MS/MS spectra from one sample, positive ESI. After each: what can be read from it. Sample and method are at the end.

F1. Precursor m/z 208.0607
162.0553 <999> [C9H8NO2+]  190.0498 <213> [C10H8NO3+]  208.0602 <177> [C10H10NO4+ (precursor)]  163.0590 <94>  134.0571 <31>  144.0421 <26>  191.0547 <21>  115.0335 <11>
Annotation?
Likely formula C10H9NO4 ([M+H]+, ion C10H10NO4+). RT = 2.1 min.
Structure candidates for C10H9NO4 [M+H]+, most likely first: 2-(6-hydroxy-2-oxo-1,3-dihydroindol-3-yl)acetic acid, O=C(O)CC1C(=O)Nc2cc(O)ccc21 0.08 | 2-(7-hydroxy-2-oxo-1,3-dihydroindol-3-yl)acetic acid, O=C(O)CC1C(=O)Nc2c(O)cccc21 0.07 | 2-(5-hydroxy-2-oxo-1,3-dihydroindol-3-yl)acetic acid, O=C(O)CC1C(=O)Nc2ccc(O)cc21 (in silico) 0.05 | other 0.80

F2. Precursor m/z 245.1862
86.0966 <999> [C5H12N+]  245.1864 <340> [C12H25N2O3+ (precursor)]  132.1027 <113> [C6H14NO2+]  199.1828 <70>  187.1036 <53>  149.0079 <43>  230.0458 <43>  163.0496 <42>  178.9934 <41>  167.0559 <40>  235.1173 <40>  243.0516 <37>  227.1363 <35>  158.0833 <34>  210.0545 <34>  87.0970 <32>  147.0965 <32>  151.0988 <32>  170.0618 <32>  214.9436 <32>  239.1372 <31>  130.0599 <29>  173.1038 <29>  231.0902 <29>  122.0940 <27>  152.0294 <26>  200.1448 <26>  203.0003 <26>
Which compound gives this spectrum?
Likely formula C12H24N2O3 ([M+H]+, ion C12H25N2O3+). Likely class: Carboxylic acids and derivatives. RT = 2.4 min.
Structure candidates for C12H24N2O3 [M+H]+, most likely first: Leucylleucine, CC(C)CC(N)C(=O)NC(CC(C)C)C(=O)O 0.26 | H-Leu-Ile-OH, CCC(C)C(NC(=O)C(N)CC(C)C)C(=O)O 0.08 | H-Ile-Leu-OH, CCC(C)C(N)C(=O)NC(CC(C)C)C(=O)O 0.04 | Isoleucylisoleucine, CCC(C)C(N)C(=O)NC(C(=O)O)C(C)CC 0.04 | other 0.58

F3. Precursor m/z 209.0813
149.0600 <999> [C9H9O2+]  131.0512 <439>  209.0803 <393> [C11H13O4+ (precursor)]  191.0690 <257>  123.0443 <229> [C7H7O2+]  147.0474 <133>  132.0553 <126>  163.0840 <111>  120.0780 <74>  188.0547 <71>  199.9430 <65>  115.0344 <63>  110.0721 <61>  135.0023 <61>  164.0735 <57>  192.0764 <57>  104.0405 <55>  190.0633 <55>  193.0892 <53>  170.0615 <51>  186.9693 <51>  191.1830 <51>  118.0784 <50>  149.9754 <50>  166.0799 <50>  149.1313 <48>  156.0395 <46>  124.0506 <44>
Annotation?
Likely formula C11H12O4 ([M+H]+, ion C11H13O4+). RT = 2.5 min.
Structure candidates for C11H12O4 [M+H]+, most likely first: Sinapaldehyde, COc1cc(C=CC=O)cc(OC)c1O 0.07 | methyl 4-(3,4-dihydroxyphenyl)but-3-enoate, COC(=O)CC=Cc1ccc(O)c(O)c1 0.05 | other 0.88

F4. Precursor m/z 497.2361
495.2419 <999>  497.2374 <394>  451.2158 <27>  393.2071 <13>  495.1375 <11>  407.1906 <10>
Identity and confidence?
No confident match or formula. RT = 2.7 min

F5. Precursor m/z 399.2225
133.0857 <999>  89.0599 <789> [C4H9O2+]  371.2287 <765> [C16H35O9+]  177.1115 <545> [C8H17O4+]  399.2200 <285> [C17H35O10+ (precursor)]  205.1069 <281> [C9H17O5+]  249.1340 <170> [C11H21O6+]  283.1743 <144> [C12H27O7+]  397.1675 <114>  221.1350 <104>  372.2309 <104>  136.0730 <71>  161.0792 <70>  249.0932 <65>  327.2033 <65>  86.0967 <63>  253.1678 <59>  278.0939 <56>  355.2076 <53>  371.1050 <51>  379.0935 <48>  265.0626 <46>  176.0703 <42>  329.1844 <42>  117.0578 <41>  390.6735 <41>  90.0647 <39>  200.1481 <39>
Annotation?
Likely formula C17H34O10 ([M+H]+, ion C17H35O10+). RT = 2.8 min.
Structure candidates for C17H34O10 [M+H]+, most likely first: O=COCCOCCOCCOCCOCCOCCOCCOCCO (in silico) 0.18 | O=C(O)CCOCCOCCOCCOCCOCCOCCOCCO 0.09 | other 0.73

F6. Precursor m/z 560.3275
543.3011 <999> [C24H47O13+]  560.3277 <627> [C24H50NO13+ (precursor)]  133.0869 <348>  544.3067 <245>  89.0600 <222> [C4H9O2+]  87.0443 <102> [C4H7O2+]  111.0452 <90>  545.3150 <87>  543.2426 <79>  155.0703 <76> [C8H11O3+]  305.1507 <75>  440.1508 <64>  177.1116 <55> [C8H17O4+]  285.0340 <50>  541.2280 <47>  176.1041 <45>  557.2700 <41>  99.0447 <41> [C5H7O2+]  557.1140 <41>  125.0612 <40>  130.0639 <40>  167.0741 <40>  384.0994 <39>  173.0790 <38>  199.0954 <38>  231.1013 <38>  97.0630 <34>  389.9669 <34>
Best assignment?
Likely formula C24H46O13 ([M+NH4]+, ion C24H50NO13+). RT = 2.8 min.
Structure candidates for C24H46O13 [M+NH4]+, most likely first: OCCOCCOCCOCCOCCOC1COC2C(OCCOCCOCCOCCO)COC12 (in silico) 0.09 | OCCOCCOCCOCCOCCOC=COC=COCCOCCOCCOCCOCCO (in silico) 0.07 | other 0.84

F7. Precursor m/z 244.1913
100.0755 <999> [C5H10NO+]  118.0870 <207> [C5H12NO2+]  244.1874 <185>  101.0595 <96> [C5H9O2+]  127.1145 <49>  101.0816 <28>  226.1337 <22>  143.0774 <19>  129.1097 <18>  95.0847 <17>  226.1758 <17>  124.0886 <17>  144.1349 <17>  159.1154 <16>  142.1593 <15>  82.0631 <15>  172.1128 <14>  119.0900 <12>  89.0799 <12>  128.1155 <11>  128.9357 <11>  101.9289 <10>  232.9509 <10>
Identity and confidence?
Likely formula C13H25NO3 ([M+H]+, ion C13H26NO3+). RT = 4.2 min.
Structure candidates for C13H25NO3 [M+H]+, most likely first: Val-C8:0, CCCCCCCC(=O)NC(C(=O)O)C(C)C 0.26 | 5-(octanoylamino)pentanoic acid, CCCCCCCC(=O)NCCCCC(=O)O (in silico) 0.05 | other 0.69

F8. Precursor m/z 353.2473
353.2481 <999> [C24H33O2+ (precursor)]  245.1537 <346> [C16H21O2+]  335.2332 <260>  271.1695 <205> [C18H23O2+]  297.1853 <200> [C20H25O2+]  225.1638 <190> [C17H21+]  235.1480 <128> [C18H19+]  145.1014 <126> [C11H13+]  317.2279 <126>  185.1320 <115> [C14H17+]  143.0868 <110>  285.1885 <88>  209.1330 <86> [C16H17+]  272.1743 <80>  227.1436 <77> [C16H19O+]  183.1139 <74>  253.1604 <74>  157.1007 <72> [C12H13+]  252.1826 <65>  311.2039 <56>  246.1601 <55>  181.1042 <51>  226.1679 <51>  171.1172 <49> [C13H15+]  228.1425 <49>  233.1371 <48>  169.0974 <47>  199.1530 <40>
Which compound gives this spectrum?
The ion is C24H33O2+. May be an in-source fragment. RT = 4.4 min

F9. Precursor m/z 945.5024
357.2790 <999> [C24H37O2+]  358.2827 <274>  375.2932 <134> [C21H43O3S+]  339.2711 <86> [C21H39OS+]  847.5507 <63>  359.2885 <51>  749.5693 <49>  181.1227 <41> [C11H17O2+]  376.2958 <38>  215.1778 <38>  135.1179 <36>  848.5402 <32>  429.1147 <29>  321.2590 <27>  865.5446 <27>  768.5973 <26>  474.2618 <25>  473.2482 <24>  750.5693 <21>  523.2573 <21>  247.1685 <19>  250.1869 <18>  195.1384 <18>  263.1981 <18>  849.5826 <18>  867.5653 <18>  340.2770 <17>  767.5520 <17>
What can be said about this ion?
The ion is C48H81O14S2+. Likely class: Steroids and steroid derivatives. RT = 4.5 min.
Structure candidates for C24H40O7S [2M+H]+, most likely first: Ursodeoxycholic acid 3-sulfate, CC(CCC(=O)O)C1CCC2C3C(O)CC4CC(OS(=O)(=O)O)CCC4(C)C3CCC12C 0.13 | CC(CCC(=O)O)C1CCC2C3CCC4CC(OS(=O)(=O)O)CCC4(C)C3CC(O)C12C 0.12 | deoxycholic acid 12-sulfate, CC(CCC(=O)O)C1CCC2C3CCC4CC(O)CCC4(C)C3CC(OS(=O)(=O)O)C12C 0.06 | Chenodeoxycholic acid sulfate, CC(CCC(=O)O)C1CCC2C3C(OS(=O)(=O)O)CC4CC(O)CCC4(C)C3CCC12C 0.04 | other 0.65

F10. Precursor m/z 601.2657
299.1396 <999> [C17H19N2O3+]  300.1447 <243>  303.1324 <116> [C13H21NO7+•]  601.2717 <115> [C33H37N4O7+ (precursor)]  301.1530 <90>  271.1432 <77>  285.1214 <69>  243.1141 <43>  199.1295 <42>  225.1036 <39>  599.2347 <34>  599.2903 <33>  301.1137 <32>  239.1162 <30>  89.0592 <29>  212.1019 <26>  221.1457 <25>  255.1055 <25>  87.9963 <23>  304.1309 <23>  302.1544 <22>  187.1511 <22>  204.1003 <22>  283.1760 <21>  121.1017 <19>  246.9767 <19>  563.6509 <19>  350.0991 <19>
Annotation?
Likely formula C33H36N4O7 ([M+H]+, ion C33H37N4O7+). RT = 4.6 min

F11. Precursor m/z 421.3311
385.3096 <999> [C26H41O2+]  403.3203 <408> [C26H43O3+]  113.0944 <135>  367.3028 <130>  199.1478 <129> [C15H19+]  349.2919 <114>  227.1813 <112>  121.0998 <91>  253.1958 <90>  149.0127 <85>  129.0910 <82> [C7H13O2+]  109.0990 <79>  135.1185 <79>  386.3125 <79>  159.1177 <76> [C12H15+]  93.0701 <75> [C7H9+]  255.2152 <75>  201.1760 <72>  265.1697 <63>  215.1829 <61>  377.0163 <61>  232.1319 <60>  239.1825 <60>  145.1037 <58>  383.1157 <58>  95.0845 <57>  364.2326 <51>  371.0534 <51>
Identity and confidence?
The ion is C26H45O4+. Likely class: Steroids and steroid derivatives. RT = 4.6 min.
Structure candidates for C26H44O4 [M+H]+, most likely first: Obeticholic acid, CCC1C(O)C2C3CCC(C(C)CCC(=O)O)C3(C)CCC2C2(C)CCC(O)CC12 0.26 | COC(=O)CCC(C)C1CCC2C3C(CCC12C)C1(C)CCC(O)CC1CC3(C)O 0.13 | CCOC(=O)CCC(C)C1CCC2C3CCC4CC(O)CCC4(C)C3CC(O)C12C 0.09 | CCC1(O)CC2CC(O)CCC2(C)C2CCC3(C)C(C(C)CCC(=O)O)CCC3C21 0.07 | other 0.45

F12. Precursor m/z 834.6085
355.2634 <999> [C24H35O2+]  373.2741 <590> [C24H37O3+]  426.3220 <453> [C24H44NO5+]  431.2762 <359>  356.2662 <263>  817.5843 <216> [C48H81O10+]  374.2773 <129>  818.5843 <128>  427.3251 <128>  337.2535 <47> [C24H33O+]  391.2852 <47> [C24H39O4+]  245.1532 <41> [C16H21O2+]  213.1643 <37>  432.2812 <34>  449.2870 <32>  357.2703 <29>  428.3244 <27>  819.5836 <26>  199.1481 <25>  834.6122 <22> [C48H84NO10+ (precursor)]  247.1688 <19>  227.1790 <18>  392.2832 <17>  375.2810 <16>  261.1863 <16>  147.1182 <16>  255.2104 <16>  254.2032 <14>
Identity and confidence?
The ion is C48H84NO10+. Likely class: Steroids and steroid derivatives. RT = 4.7 min

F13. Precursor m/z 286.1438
286.1451 <999> [C17H20NO3+ (precursor)]  201.0551 <723> [C12H9O3+]  171.0448 <179> [C11H7O2+]  135.0432 <109> [C8H7O2+]  115.0539 <99> [C9H7+]  143.0489 <66> [C10H7O+]  202.0567 <49>  173.0610 <48>  203.0611 <27>  236.0371 <26>  210.1155 <24>  215.0937 <24>  113.0962 <22>  112.0741 <20>  95.0886 <18>  109.1002 <18>  163.1122 <18>  136.0485 <17>  184.9794 <16>  157.1003 <15>  159.0439 <15>  174.0621 <15>  84.0811 <14>  86.0986 <14>  121.0642 <13>  134.0981 <13>  185.0936 <13>  251.0334 <13>
What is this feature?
The ion is C17H20NO3+. Likely class: Benzodioxoles. RT = 5.0 min

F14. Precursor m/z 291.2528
89.0600 <999>  151.0972 <843> [C6H15O4+]  133.0868 <320>  141.1635 <158> [C10H21+]  99.1161 <136> [C7H15+]  152.0964 <97>  100.1249 <87>  88.9806 <76>  134.0863 <65>  138.0052 <56>  212.2134 <54>  85.1023 <52>  83.0860 <50> [C6H11+]  217.1797 <50> [C12H25O3+]  221.1135 <48>  144.0931 <45>  166.0910 <45>  182.9588 <39>
Identity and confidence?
Likely formula C16H34O4 ([M+H]+, ion C16H35O4+). RT = 5.9 min.
Structure candidates for C16H34O4 [M+H]+, most likely first: 2-[2-(2-decoxyethoxy)ethoxy]ethanol, CCCCCCCCCCOCCOCCOCCO 0.30 | 2-[2-[2-(8-methylnonoxy)ethoxy]ethoxy]ethanol, CC(C)CCCCCCCOCCOCCOCCO 0.16 | 2-[2-[2-(7-methylnonoxy)ethoxy]ethoxy]ethanol, CCC(C)CCCCCCOCCOCCOCCO 0.06 | 2-[2-[2-(3-methylnonoxy)ethoxy]ethoxy]ethanol, CCCCCCC(C)CCOCCOCCOCCO 0.06 | other 0.42

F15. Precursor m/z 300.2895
300.2900 <999> [C18H38NO2+ (precursor)]  283.2630 <219> [C18H35O2+]  284.2948 <99>  282.2808 <86>  81.0703 <72> [C6H9+]  239.2424 <58>  83.0847 <30> [C6H11+]  109.0980 <27>  175.9045 <23>  298.3065 <22>  97.1026 <20>  113.0969 <19> [C7H13O+]  124.1186 <19>  163.1467 <19>  259.2887 <18>  239.1977 <18>  112.1208 <17>  141.0789 <17>  197.0541 <17>  111.1151 <16>  85.1037 <15>  235.2382 <15>  265.2071 <15>  141.9145 <15>  258.2799 <15> [C16H36NO+]  294.0648 <15>  95.0819 <14>  240.2374 <14>
Best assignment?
The ion is C18H38NO2+. RT = 6.7 min

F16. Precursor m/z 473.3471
283.2631 <999> [C18H35O2+]  473.3452 <323> [C26H49O7+ (precursor)]  284.2677 <116>  470.3161 <64>  471.3253 <51>  265.2920 <20>  229.1210 <17>  357.2488 <16>  285.2643 <15>  363.1704 <15>  89.0608 <14>  231.1241 <14>  111.1131 <14>  247.1828 <14>  425.0721 <14>  429.3215 <13>  455.3229 <13>  157.1261 <12>  367.2739 <12>  97.0650 <11>  109.0996 <11>  282.2445 <11>  179.1759 <11>  309.2714 <11>  99.0455 <11>  182.0872 <11>  283.2008 <11>  87.0424 <10>
Annotation?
The ion is C26H49O7+. Another ion of the same compound would help confirm this. RT = 7.5 min

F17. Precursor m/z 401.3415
137.0595 <999> [C8H9O2+]  177.0915 <377> [C11H13O2+]  191.1071 <202> [C12H15O2+]  401.3407 <153> [C27H45O2+ (precursor)]  163.0756 <129> [C10H11O2+]  151.0747 <97> [C9H11O2+]  219.1368 <64>  275.2012 <53> [C18H27O2+]  111.1174 <51> [C8H15+]  205.1219 <45> [C13H17O2+]  173.0944 <43>  305.2576 <40>  109.1015 <39>  193.1233 <33>  83.0857 <31>  142.1741 <30>  95.0883 <29>  111.9966 <29>  121.0756 <29>  178.0891 <28>  199.0856 <28>  125.1300 <26>  319.2847 <24>  162.0703 <24>  296.3186 <23>  256.2374 <21>  109.0611 <20>  138.0608 <20>
Annotation?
The ion is C27H45O2+. Likely class: Prenol lipids. RT = 7.6 min.
Structure candidates for C27H44O2 [M+H]+, most likely first: CC(=CCCC1(C)CCc2cc(O)cc(C)c2O1)CCCC(C)CCCC(C)C 0.30 | other 0.70

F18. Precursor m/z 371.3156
129.0538 <999> [C6H9O3+]  147.0662 <583> [C6H11O4+]  111.0454 <476>  259.1911 <214> [C14H27O4+]  241.1736 <180>  355.0787 <129>  113.1319 <122> [C8H17+]  369.3127 <107>  242.1898 <105>  101.0582 <85>  316.2512 <85>  82.1186 <83>  131.0560 <83>  311.3042 <80>  369.2638 <80>  119.0863 <78> [C9H11+]  148.0619 <78>  243.1915 <70>  109.1012 <68> [C8H13+]  145.1010 <68> [C11H13+]  83.0479 <63>  334.2123 <63>  266.9872 <61>  114.1302 <58>  157.1225 <58> [C9H17O2+]  187.1191 <58>  261.0258 <58>  369.2018 <58>
Which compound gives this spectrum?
The ion is C22H43O4+. RT = 8.4 min

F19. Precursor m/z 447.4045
447.4066 <999> [C26H55O5+ (precursor)]  195.1233 <914> [C8H19O5+]  89.0590 <675>  133.0856 <658>  196.1264 <157>  177.1162 <153>  83.0848 <111> [C6H11+]  85.0998 <87>  445.2292 <87>  341.3494 <82>  111.1190 <81>  197.2225 <80>  155.1791 <78> [C11H23+]  445.2531 <67>  445.2879 <66>  90.0626 <62>  107.0687 <59>  399.2336 <59>  99.1247 <56>  151.0965 <52> [C6H15O4+]  370.0904 <51>  164.9838 <45>  225.0424 <44>  101.0961 <43> [C6H13O+]  306.3581 <43>  166.0967 <41>  227.1868 <40>  342.3600 <40>
What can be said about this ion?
Likely formula C26H54O5 ([M+H]+, ion C26H55O5+). RT = 8.5 min.
Structure candidates for C26H54O5 [M+H]+, most likely first: 2-[2-[2-(2-octadecoxyethoxy)ethoxy]ethoxy]ethanol, CCCCCCCCCCCCCCCCCCOCCOCCOCCOCCO 0.49 | other 0.51

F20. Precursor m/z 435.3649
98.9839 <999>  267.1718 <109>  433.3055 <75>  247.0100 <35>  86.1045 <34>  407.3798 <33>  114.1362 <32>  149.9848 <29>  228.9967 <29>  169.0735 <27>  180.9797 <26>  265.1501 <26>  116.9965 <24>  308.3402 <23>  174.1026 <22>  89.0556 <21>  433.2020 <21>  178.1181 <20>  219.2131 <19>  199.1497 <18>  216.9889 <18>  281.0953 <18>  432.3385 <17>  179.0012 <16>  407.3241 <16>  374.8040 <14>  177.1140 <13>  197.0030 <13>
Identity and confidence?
Unknown. RT = 8.7 min

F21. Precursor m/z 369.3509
369.3518 <999> [C27H45+ (precursor)]  147.1165 <235> [C11H15+]  135.1174 <173> [C10H15+]  161.1310 <161>  121.0988 <150>  175.1462 <146>  109.1004 <137> [C8H13+]  133.1001 <93>  243.2142 <82>  81.0698 <81> [C6H9+]  83.0866 <79> [C6H11+]  203.1774 <75>  123.1174 <73> [C9H15+]  287.2737 <71> [C21H35+]  165.1644 <69> [C12H21+]  107.0864 <68> [C8H11+]  95.0853 <65> [C7H11+]  105.0700 <65> [C8H9+]  149.1326 <61> [C11H17+]  97.1010 <56> [C7H13+]  215.1778 <49>  179.1798 <47> [C13H23+]  207.2134 <45>  219.2046 <45>  119.0882 <44>  159.1184 <42>  313.2886 <39> [C23H37+]  163.1475 <38> [C12H19+]
Identity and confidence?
The ion is C27H45+. RT = 9.6 min

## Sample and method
Sample origin: Homo sapiens
Instrument: maXis
Study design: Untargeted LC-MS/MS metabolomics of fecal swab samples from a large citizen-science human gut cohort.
Clinical group: unhealthy (not otherwise specified)
Extract: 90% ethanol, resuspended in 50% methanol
Material: feces
Title: AmericanGut3K dataset
Repository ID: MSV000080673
